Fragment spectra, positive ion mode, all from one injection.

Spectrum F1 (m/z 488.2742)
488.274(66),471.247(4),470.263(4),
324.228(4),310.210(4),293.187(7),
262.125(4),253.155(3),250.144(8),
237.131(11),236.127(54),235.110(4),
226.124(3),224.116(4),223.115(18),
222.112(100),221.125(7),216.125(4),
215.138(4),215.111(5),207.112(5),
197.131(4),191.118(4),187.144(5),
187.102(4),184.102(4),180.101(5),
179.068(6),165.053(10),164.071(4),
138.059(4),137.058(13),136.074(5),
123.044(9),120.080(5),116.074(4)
Composition C26H38N3O6+; not identified further. Class: Phenols. Estimated probability 0.96. Eluted at 3.5 min.
Fragment ions: m/z 120.080 C8H10N+; m/z 123.044 C7H7O2+; m/z 136.074 C8H10NO+; m/z 165.053 C7H7N3O2+•; m/z 180.101 C10H14NO2+; m/z 187.144 C9H19N2O2+; m/z 197.131 C15H17+; m/z 207.112 C11H15N2O2+; m/z 215.138 C10H19N2O3+; m/z 222.112 C12H16NO3+; m/z 236.127 C13H18NO3+; m/z 250.144 C14H20NO3+; m/z 470.263 C26H36N3O5+; m/z 488.274 precursor

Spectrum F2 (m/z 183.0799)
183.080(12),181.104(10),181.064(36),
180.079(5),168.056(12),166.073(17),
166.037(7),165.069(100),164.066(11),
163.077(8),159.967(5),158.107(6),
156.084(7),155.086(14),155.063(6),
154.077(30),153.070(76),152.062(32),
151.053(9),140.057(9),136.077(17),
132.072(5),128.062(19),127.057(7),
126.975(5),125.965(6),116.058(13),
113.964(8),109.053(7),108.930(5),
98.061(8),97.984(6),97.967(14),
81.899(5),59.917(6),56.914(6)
Composition C13H11O+; not identified further. Estimated probability 1.00. Eluted at 4.2 min.
Fragment ions: m/z 128.062 C10H8+•; m/z 151.053 C12H7+; m/z 152.062 C12H8+•; m/z 153.070 C12H9+; m/z 154.077 C12H10+•; m/z 155.086 C12H11+; m/z 165.069 C13H9+; m/z 168.056 C12H8O+•; m/z 183.080 precursor

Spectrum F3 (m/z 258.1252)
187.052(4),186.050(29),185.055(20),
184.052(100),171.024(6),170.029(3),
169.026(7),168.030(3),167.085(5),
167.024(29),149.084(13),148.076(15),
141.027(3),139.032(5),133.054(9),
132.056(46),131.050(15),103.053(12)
C13H21ClNO2+; most likely C13H20ClNO2 as [M+H]+. No structure assigned. Class: Benzene and substituted derivatives. Estimated probability 0.98. Eluted at 3.1 min.
Fragment ions: m/z 103.053 C8H7+; m/z 131.050 C9H7O+; m/z 132.056 C6H11ClN+; m/z 149.084 C9H11NO+•; m/z 184.052 C9H11ClNO+
Ranked candidates for C13H20ClNO2 [M+H]+: 0.18 CC(NC(C)(C)C)C(O)c1ccc(O)c(Cl)c1; 0.82 something else

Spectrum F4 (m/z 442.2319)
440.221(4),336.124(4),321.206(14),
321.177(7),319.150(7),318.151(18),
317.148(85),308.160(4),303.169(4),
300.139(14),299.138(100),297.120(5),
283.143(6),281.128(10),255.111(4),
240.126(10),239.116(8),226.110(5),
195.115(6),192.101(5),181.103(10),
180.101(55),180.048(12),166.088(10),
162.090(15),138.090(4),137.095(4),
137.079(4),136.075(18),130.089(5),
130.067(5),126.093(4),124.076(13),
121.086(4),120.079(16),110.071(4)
Composition C24H32N3O5+; not identified further. Estimated probability 0.92. Eluted at 4.5 min.
Fragment ions: m/z 110.071 C5H8N3+; m/z 124.076 C7H10NO+; m/z 136.075 C8H10NO+; m/z 162.090 C10H12NO+; m/z 180.101 C10H14NO2+; m/z 192.101 C11H14NO2+; m/z 195.115 C15H15+; m/z 239.116 C15H15N2O+; m/z 240.126 C15H16N2O+•; m/z 281.128 C17H17N2O2+; m/z 283.143 C17H19N2O2+; m/z 299.138 C17H19N2O3+; m/z 303.169 C17H23N2O3+; m/z 308.160 C15H22N3O4+; m/z 317.148 C17H21N2O4+; m/z 321.206 C19H29O4+

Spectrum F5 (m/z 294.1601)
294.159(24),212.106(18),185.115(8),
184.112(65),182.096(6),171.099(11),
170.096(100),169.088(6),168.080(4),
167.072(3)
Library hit: ondansetron; C18H19N3O; [M+H]+; c1ccc2c(c1)c1c(n2C)CCC(Cn2ccnc2C)C1=O. Belongs to Organoheterocyclic compounds / Indoles and derivatives. Eluted at 4.2 min.
Fragment ions: m/z 168.080 C12H10N+; m/z 170.096 C12H12N+; m/z 182.096 C13H12N+; m/z 184.112 C13H14N+; m/z 212.106 C14H14NO+; m/z 294.159 precursor

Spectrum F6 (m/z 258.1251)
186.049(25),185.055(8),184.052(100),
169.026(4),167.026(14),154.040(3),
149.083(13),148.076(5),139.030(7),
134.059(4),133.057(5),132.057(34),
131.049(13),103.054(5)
C13H21ClNO2+; most likely C13H20ClNO2 as [M+H]+. No structure assigned. Estimated probability 0.98. Eluted at 3.7 min.
Fragment ions: m/z 103.054 C8H7+; m/z 131.049 C9H7O+; m/z 132.057 C6H11ClN+; m/z 139.030 C8H8Cl+; m/z 149.083 C9H11NO+•; m/z 184.052 C9H11ClNO+
Ranked candidates for C13H20ClNO2 [M+H]+: 0.11 CC(NC(C)(C)C)C(O)c1ccc(O)c(Cl)c1; 0.89 something else

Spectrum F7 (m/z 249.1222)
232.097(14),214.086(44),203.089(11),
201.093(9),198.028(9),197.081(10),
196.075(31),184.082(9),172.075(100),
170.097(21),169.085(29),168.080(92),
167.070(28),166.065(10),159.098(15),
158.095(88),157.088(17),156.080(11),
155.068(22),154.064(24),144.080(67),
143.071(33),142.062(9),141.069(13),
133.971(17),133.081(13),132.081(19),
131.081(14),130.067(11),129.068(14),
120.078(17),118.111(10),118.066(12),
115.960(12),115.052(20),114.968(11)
C13H17N2O3+; most likely C13H16N2O3 as [M+H]+. No structure assigned. Estimated probability 0.78. Eluted at 1.3 min.
Fragment ions: m/z 131.081 C5H11N2O2+; m/z 132.081 C9H10N+; m/z 141.069 C11H9+; m/z 143.071 C10H9N+•; m/z 144.080 C10H10N+; m/z 154.064 C11H8N+; m/z 156.080 C11H10N+; m/z 157.088 C11H11N+•; m/z 158.095 C11H12N+; m/z 166.065 C12H8N+; m/z 167.070 C9H11O3+; m/z 168.080 C12H10N+; m/z 170.097 C12H12N+; m/z 172.075 C11H10NO+; m/z 196.075 C13H10NO+; m/z 214.086 C13H12NO2+; m/z 232.097 C13H14NO3+
Ranked candidates for C13H16N2O3 [M+H]+: 0.26 2-amino-3-[2-(2-hydroxyethyl)-1H-indol-3-yl]propanoic acid, NC(Cc1c(CCO)[nH]c2ccccc12)C(=O)O; 0.06 NC(CC12COCC1Nc1ccccc12)C(=O)O; 0.04 NC(CC12CCOC1Nc1ccccc12)C(=O)O; 0.04 NC(CC12OCCC1Nc1ccccc12)C(=O)O; 0.60 something else

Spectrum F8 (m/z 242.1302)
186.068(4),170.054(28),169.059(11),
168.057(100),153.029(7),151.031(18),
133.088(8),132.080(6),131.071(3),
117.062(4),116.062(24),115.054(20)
threo-Dihydrobupropion, CC(NC(C)(C)C)C(O)c1cccc(Cl)c1; C13H20ClNO, [M+H]+. No standard was run. Class: Benzene and substituted derivatives. Estimated probability 0.92. Eluted at 4.2 min.
Fragment ions: m/z 115.054 C9H7+; m/z 116.062 C9H8+•; m/z 132.080 C9H10N+; m/z 168.057 C9H11ClN+; m/z 186.068 C9H13ClNO+
Ranked candidates for C13H20ClNO [M+H]+: 0.92 threo-Dihydrobupropion, CC(NC(C)(C)C)C(O)c1cccc(Cl)c1; 0.08 something else

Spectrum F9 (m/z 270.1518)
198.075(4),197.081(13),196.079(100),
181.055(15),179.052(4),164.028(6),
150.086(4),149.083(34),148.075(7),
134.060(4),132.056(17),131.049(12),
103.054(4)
C14H24NO2S+; most likely C14H23NO2S as [M+H]+. No structure assigned. Estimated probability 0.99. Eluted at 3.8 min.
Fragment ions: m/z 103.054 C8H7+; m/z 131.049 C9H7O+; m/z 132.056 C9H8O+•; m/z 148.075 C9H10NO+; m/z 149.083 C9H11NO+•; m/z 181.055 C9H11NOS+•; m/z 196.079 C10H14NOS+

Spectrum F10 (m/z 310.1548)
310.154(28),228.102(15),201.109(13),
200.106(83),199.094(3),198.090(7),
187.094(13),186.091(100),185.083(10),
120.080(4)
C18H20N3O2+; most likely C18H19N3O2 as [M+H]+. No structure assigned. Class: Indoles and derivatives. Estimated probability 0.92. Eluted at 3.0 min.
Fragment ions: m/z 185.083 C12H11NO+•; m/z 186.091 C12H12NO+; m/z 198.090 C13H12NO+; m/z 200.106 C13H14NO+; m/z 228.102 C14H14NO2+; m/z 310.154 precursor
Ranked candidates for C18H19N3O2 [M+H]+: 0.27 Cc1nccn1CC1CCc2c(c3cccc(O)c3n2C)C1=O; 0.13 Cc1nccn1CC1CCc2c(c3ccc(O)cc3n2C)C1=O; 0.10 Cc1nccn1CC1CCc2c(c3cc(O)ccc3n2C)C1=O; 0.50 something else

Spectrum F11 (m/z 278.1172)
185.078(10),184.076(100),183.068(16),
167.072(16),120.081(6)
Level 4: C18H15NO2 | [M+H]+. Eluted at 3.0 min.
Fragment ions: m/z 120.081 C8H10N+; m/z 167.072 C12H9N+•; m/z 183.068 C12H9NO+•; m/z 184.076 C12H10NO+

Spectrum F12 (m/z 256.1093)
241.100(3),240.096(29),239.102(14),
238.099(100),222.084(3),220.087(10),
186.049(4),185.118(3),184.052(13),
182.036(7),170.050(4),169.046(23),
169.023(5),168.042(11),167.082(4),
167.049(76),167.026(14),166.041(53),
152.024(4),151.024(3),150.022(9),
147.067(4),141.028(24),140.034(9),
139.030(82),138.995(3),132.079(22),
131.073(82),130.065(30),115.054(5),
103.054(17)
Formula C13H18ClNO2, ion [M+H]+. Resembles Radafaxine (CC1NC(C)(C)COC1(O)c1cccc(Cl)c1) but not peak for peak; possibly an isomer. Belongs to Oxazinanes. Eluted at 3.5 min.
Fragment ions: m/z 103.054 C8H7+; m/z 115.054 C9H7+; m/z 130.065 C9H8N+; m/z 131.073 C9H9N+•; m/z 132.079 C9H10N+; m/z 139.030 C8H8Cl+; m/z 166.041 C9H9ClN+; m/z 167.049 C9H10ClN+•; m/z 182.036 C9H9ClNO+; m/z 184.052 C9H11ClNO+; m/z 220.087 C13H15ClN+; m/z 238.099 C13H17ClNO+

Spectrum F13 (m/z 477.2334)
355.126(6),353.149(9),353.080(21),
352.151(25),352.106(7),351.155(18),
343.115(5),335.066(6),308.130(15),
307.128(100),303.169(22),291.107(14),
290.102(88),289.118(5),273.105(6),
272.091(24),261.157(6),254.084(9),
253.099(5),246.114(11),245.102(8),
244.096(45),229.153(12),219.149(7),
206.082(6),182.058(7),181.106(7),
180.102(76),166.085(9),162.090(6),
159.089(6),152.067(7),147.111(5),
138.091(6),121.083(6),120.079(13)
No annotation. Eluted at 4.7 min.

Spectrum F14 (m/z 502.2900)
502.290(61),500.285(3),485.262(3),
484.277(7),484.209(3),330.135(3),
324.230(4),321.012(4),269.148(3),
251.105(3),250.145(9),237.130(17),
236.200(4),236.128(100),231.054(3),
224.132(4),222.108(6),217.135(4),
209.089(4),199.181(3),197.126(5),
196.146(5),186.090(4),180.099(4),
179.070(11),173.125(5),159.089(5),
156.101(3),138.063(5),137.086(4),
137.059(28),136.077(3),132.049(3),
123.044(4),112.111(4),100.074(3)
C27H40N3O6+; most likely C27H39N3O6 as [M+H]+. No structure assigned. Class: Phenols. Estimated probability 0.93. Eluted at 3.9 min.
Fragment ions: m/z 123.044 C7H7O2+; m/z 137.059 C8H9O2+; m/z 179.070 C10H11O3+; m/z 222.108 C7H16N3O5+; m/z 236.128 C13H18NO3+; m/z 484.277 C27H38N3O5+
Ranked candidates for C27H39N3O6 [M+H]+: 0.20 COc1cc(CCC(=O)NCCCCNCCCNC(=O)CCc2ccc(O)c(OC)c2)ccc1O (in silico); 0.04 COc1ccc(CCC(=O)NCCCCNCCCNC(=O)CCc2ccc(OC)c(O)c2)cc1O (in silico); 0.76 something else

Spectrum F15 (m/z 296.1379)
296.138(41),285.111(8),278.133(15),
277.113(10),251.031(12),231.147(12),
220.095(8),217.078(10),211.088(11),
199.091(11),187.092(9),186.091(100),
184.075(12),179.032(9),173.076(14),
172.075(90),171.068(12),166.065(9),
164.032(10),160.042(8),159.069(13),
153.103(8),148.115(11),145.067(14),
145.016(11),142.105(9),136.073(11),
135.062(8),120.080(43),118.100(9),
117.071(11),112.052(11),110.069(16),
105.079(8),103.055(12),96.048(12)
C17H18N3O2+; most likely C17H17N3O2 as [M+H]+. No structure assigned. Estimated probability 0.92. Eluted at 2.6 min.
Fragment ions: m/z 120.080 C8H10N+; m/z 166.065 C12H8N+; m/z 171.068 C11H9NO+•; m/z 172.075 C11H10NO+; m/z 184.075 C12H10NO+; m/z 186.091 C12H12NO+; m/z 296.138 precursor
Ranked candidates for C17H17N3O2 [M+H]+: 0.12 Cc1nccn1CC1CCc2[nH]c3c(O)cccc3c2C1=O (in silico); 0.10 Cc1nccn1CC1CCc2[nH]c3cc(O)ccc3c2C1=O; 0.04 Cc1nccn1CC1CCc2[nH]c3ccc(O)cc3c2C1=O; 0.74 something else

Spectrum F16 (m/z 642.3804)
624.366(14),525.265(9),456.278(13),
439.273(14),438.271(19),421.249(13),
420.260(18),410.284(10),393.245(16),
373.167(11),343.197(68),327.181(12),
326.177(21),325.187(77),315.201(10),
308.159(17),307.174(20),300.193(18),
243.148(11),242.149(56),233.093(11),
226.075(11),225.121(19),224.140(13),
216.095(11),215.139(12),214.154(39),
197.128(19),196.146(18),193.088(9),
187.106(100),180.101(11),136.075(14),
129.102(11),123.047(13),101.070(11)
C29H52N7O9+; most likely C29H51N7O9 as [M+H]+. No structure assigned. Estimated probability 0.91. Eluted at 4.0 min.
Fragment ions: m/z 101.070 C4H9N2O+; m/z 129.102 C6H13N2O+; m/z 136.075 C8H10NO+; m/z 180.101 C10H14NO2+; m/z 187.106 C8H15N2O3+; m/z 197.128 C10H17N2O2+; m/z 214.154 C10H20N3O2+; m/z 215.139 C10H19N2O3+; m/z 216.095 C6H12N6O3+•; m/z 226.075 C18H10+•; m/z 233.093 C15H11N3+•; m/z 242.149 C11H20N3O3+; m/z 243.148 C15H19N2O+; m/z 315.201 C14H27N4O4+; m/z 325.187 C15H25N4O4+; m/z 326.177 C9H24N7O6+; m/z 327.181 C18H23N4O2+; m/z 373.167 C10H25N6O9+; m/z 421.249 C26H33N2O3+; m/z 439.273 C18H39N4O8+; m/z 525.265 C23H37N6O8+; m/z 624.366 C29H50N7O8+

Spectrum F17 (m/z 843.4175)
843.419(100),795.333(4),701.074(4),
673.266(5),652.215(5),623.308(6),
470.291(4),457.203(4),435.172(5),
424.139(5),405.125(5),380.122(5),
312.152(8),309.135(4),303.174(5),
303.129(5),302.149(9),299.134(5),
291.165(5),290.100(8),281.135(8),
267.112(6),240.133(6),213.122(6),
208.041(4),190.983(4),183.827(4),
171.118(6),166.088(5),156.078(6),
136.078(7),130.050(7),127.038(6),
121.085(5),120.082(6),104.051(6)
Unassigned. Eluted at 4.5 min.

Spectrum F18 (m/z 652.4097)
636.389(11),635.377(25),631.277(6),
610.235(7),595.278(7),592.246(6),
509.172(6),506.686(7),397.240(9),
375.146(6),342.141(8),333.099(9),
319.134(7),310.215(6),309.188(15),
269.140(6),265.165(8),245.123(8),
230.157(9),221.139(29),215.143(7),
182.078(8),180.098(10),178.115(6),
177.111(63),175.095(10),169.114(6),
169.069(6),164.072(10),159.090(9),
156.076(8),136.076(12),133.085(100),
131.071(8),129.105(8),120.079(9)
Composition C28H62NO15+; not identified further. Class: Organooxygen compounds. Estimated probability 1.00. Eluted at 4.2 min.
Fragment ions: m/z 133.085 C6H13O3+; m/z 169.069 C5H13O6+; m/z 175.095 C8H15O4+; m/z 177.111 C8H17O4+; m/z 215.143 C15H19O+; m/z 221.139 C13H19NO2+•; m/z 309.188 C14H29O7+; m/z 310.215 C21H28NO+

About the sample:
Listed for the study as a whole: Homo sapiens, Rattus norvegicus
Acquired on: maXis
Preparation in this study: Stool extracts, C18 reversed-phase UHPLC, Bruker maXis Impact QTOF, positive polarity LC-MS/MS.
Sample: material: stool; method: C18 RP-UHPLC, positive mode, Bruker maXis Impact
Study: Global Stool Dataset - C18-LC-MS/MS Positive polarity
